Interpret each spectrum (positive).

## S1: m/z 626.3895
415.3207 100 C27H43O3+
433.3311 64 C27H45O4+
397.3101 61 C27H41O2+
97.0648 33 C6H9O+
141.0181 28 C6H5O4+
379.2984 19
177.1275 19 C12H17O+
109.1010 14 C8H13+
81.0699 13 C6H9+
416.3239 12
95.0855 8 C7H11+
159.1168 7 C12H15+
269.1900 6 C19H25O+
145.1012 6 C11H13+
123.1166 6 C9H15+
109.0648 6 C7H9O+
398.3137 6
159.0293 5 C6H7O5+
121.1009 5 C9H13+
434.3342 5
147.1166 5 C11H15+
149.0959 5 C10H13O+
107.0853 4 C8H11+
133.1010 4 C10H13+
161.1325 4 C12H17+
211.1484 4
85.0285 4
121.0647 4
Result: Likely formula C33H52O10 ([M+NH4]+, ion C33H56NO10+). Likely class: Steroids and steroid derivatives. RT 287 s.

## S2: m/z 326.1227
150.0914 100 C9H12NO+
117.0697 43 C9H9+
141.0181 42 C6H5O4+
85.0285 21 C4H5O2+
159.0289 19 C6H7O5+
326.1214 16 C15H20NO7+ precursor
130.0500 14 C5H8NO3+
129.0657 13
91.0543 8 C7H7+
95.0853 8 C7H11+
113.0232 8 C5H5O3+
81.0699 8 C6H9+
119.0855 7 C9H11+
131.0339 7 C5H7O4+
84.0444 6 C4H6NO+
204.0503 6 C7H10NO6+
179.1434 6 C12H19O+
67.0544 5 C5H7+
121.0648 5 C8H9O+
81.0335 5 C5H5O+
93.0696 5 C7H9+
161.1329 5 C12H17+
Result: Composition C15H20NO7+; not identified further. Likely class: Organooxygen compounds. RT 287 s.

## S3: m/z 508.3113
279.2313 100 C18H31O2+
81.0700 38 C6H9+
95.0855 33 C7H11+
297.2418 28 C18H33O3+
67.0545 20 C5H7+
109.1012 19 C8H13+
261.2209 17 C18H29O+
121.1011 16 C9H13+
123.1167 14 C9H15+
189.1120 14 C9H17O4+
141.0182 12 C6H5O4+
97.1012 11 C7H13+
135.1168 11 C10H15+
69.0701 11 C5H9+
137.1323 11 C10H17+
107.0854 11 C8H11+
243.2100 10 C18H27+
139.1117 10 C9H15O+
280.2348 9
93.0698 9 C7H9+
125.0961 9 C8H13O+
147.1168 9 C11H15+
83.0856 8 C6H11+
173.1325 7 C13H17+
133.1010 7 C10H13+
185.1178 7 C10H17O3+
173.1171 7 C9H17O3+
203.1274 6 C10H19O4+
Result: Likely formula C24H42O10 ([M+NH4]+, ion C24H46NO10+). Likely class: Fatty Acyls. RT 288 s.
Possible structures for C24H42O10 [M+NH4]+ (probability): 12-Hydroxy-13-O-glucuronoside-octadec-9Z-enoate, CCCCCC(O)C(CC=CCCCCCCCC(=O)O)OC1OC(C(=O)O)C(O)C(O)C1O (11%); 12-O-Glucuronoside-13-hydroxyoctadec-9Z-enoate, CCCCCC(OC1OC(C(=O)O)C(O)C(O)C1O)C(O)CC=CCCCCCCCC(=O)O (11%); 9-Hydroxy-10-O-glucuronoside-12Z-octadecenoate, CCCCCC=CCC(OC1OC(C(=O)O)C(O)C(O)C1O)C(O)CCCCCCCC(=O)O (6%); 10-Hydroxy-octadec-12Z-enoate-9-glucuronide, CCCCCC=CCC(O)C(CCCCCCCC(=O)O)OC1OC(C(=O)O)C(O)C(O)C1O (4%); something else (68%)

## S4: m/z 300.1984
163.1480 100 C12H19+
93.0698 50 C7H9+
107.0854 35 C8H11+
283.1719 32 C16H27O2S+
81.0700 31 C6H9+
121.1010 31 C9H13+
79.0543 30 C6H7+
95.0854 20 C7H11+
69.0701 17 C5H9+
67.0545 16 C5H7+
161.1324 15 C12H17+
139.0752 15 C8H11O2+
187.1479 14 C14H19+
205.1585 14 C14H21O+
123.1167 13 C9H15+
135.0803 12 C9H11O+
109.1011 12 C8H13+
121.0647 11 C8H9O+
125.0596 10 C7H9O2+
153.0909 9 C9H13O2+
83.0856 9 C6H11+
55.0546 9 C4H7+
149.0959 8 C10H13O+
83.0492 7 C5H7O+
223.1694 7 C14H23O2+
105.0698 7 C8H9+
135.1165 7 C10H15+
85.1012 7 C6H13+
Result: Composition C16H30NO2S+; not identified further. RT 289 s.

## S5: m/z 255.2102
255.2104 100 C19H27+ precursor
159.1168 25 C12H15+
145.1011 21 C11H13+
131.0855 17 C10H11+
173.1325 16 C13H17+
95.0855 13 C7H11+
161.1323 13 C12H17+
119.0854 12 C9H11+
147.1168 11 C11H15+
81.0700 10 C6H9+
133.1009 10 C10H13+
199.1482 10 C15H19+
109.1012 9 C8H13+
107.0855 9 C8H11+
185.1327 8 C14H17+
93.0697 8 C7H9+
97.1009 7 C7H13+
195.1378 7
135.1165 7 C10H15+
121.1015 6 C9H13+
105.0697 6 C8H9+
123.1166 6 C9H15+
83.0856 6 C6H11+
171.1159 5 C13H15+
219.1380 5
67.0545 5 C5H7+
179.1430 5
76.0394 4
Result: Composition C19H27+; not identified further. RT 286 s.

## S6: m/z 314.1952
85.0285 100 C4H5O2+
148.0603 88 C5H10NO4+
149.0596 88 C9H9O2+
130.0497 79 C5H8NO3+
84.0444 41 C4H6NO+
83.0856 35 C6H11+
102.0549 33 C4H8NO2+
149.1324 30 C11H17+
93.0699 20 C7H9+
190.9859 19
81.0700 18 C6H9+
314.1949 17 C16H28NO5+ precursor
107.0857 17 C8H11+
98.9754 17
69.0701 16 C5H9+
255.1586 15 C14H23O4+
147.1168 15 C11H15+
95.0855 15 C7H11+
232.9968 14
167.1431 14 C11H19O+
105.0335 14 C7H5O+
121.1013 13 C9H13+
67.0546 12 C5H7+
133.1012 12 C10H13+
145.1010 10 C11H13+
116.9859 10
123.1168 10 C9H15+
109.1012 9 C8H13+
Result: Composition C16H28NO5+; not identified further. Likely class: Carboxylic acids and derivatives. RT 289 s.

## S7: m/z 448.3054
255.2104 100 C19H27+
309.2566 85 C23H33+
319.2049 54 C23H27O+
145.1010 49 C11H13+
355.2633 45 C24H35O2+
161.1323 32 C12H17+
147.1167 29 C11H15+
337.2519 26 C24H33O+
448.3069 25 C26H42NO5+ precursor
153.1272 24 C10H17O+
431.2556 23
149.1321 22 C11H17+
133.0647 21 C9H9O+
231.1409 21
159.1171 20 C12H15+
224.1640 20 C13H22NO2+
81.0699 19 C6H9+
95.0854 17 C7H11+
135.1169 16 C10H15+
430.2969 16 C26H40NO4+
173.1320 13 C13H17+
109.1012 13 C8H13+
199.1486 12 C15H19+
373.2736 12 C24H37O3+
201.1637 12 C15H21+
133.1010 11 C10H13+
107.0854 11 C8H11+
121.1009 11 C9H13+
Result: Best ion formula, uncertain: C26H42NO5+. Likely class: Steroids and steroid derivatives. RT 290 s.

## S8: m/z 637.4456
319.2263 100 C20H31O3+
273.2208 32 C19H29O+
255.2101 17 C19H27+
301.2153 16 C20H29O2+
121.1013 7 C9H13+
320.2292 7
283.2045 6 C20H27O+
165.1273 5 C11H17O+
109.1010 4 C8H13+
147.1168 4
191.1430 4
95.0852 3
Result: Composition C40H61O6+; not identified further. RT 286 s.

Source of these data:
Organism: Homo sapiens
Acquired on: Q Exactive
Method: C18 RP-UHPLC, positive mode, Q Exactive
Material: urine
Project: IIN - Seed Urine Data
Keywords: Urine, Diabetes, Human
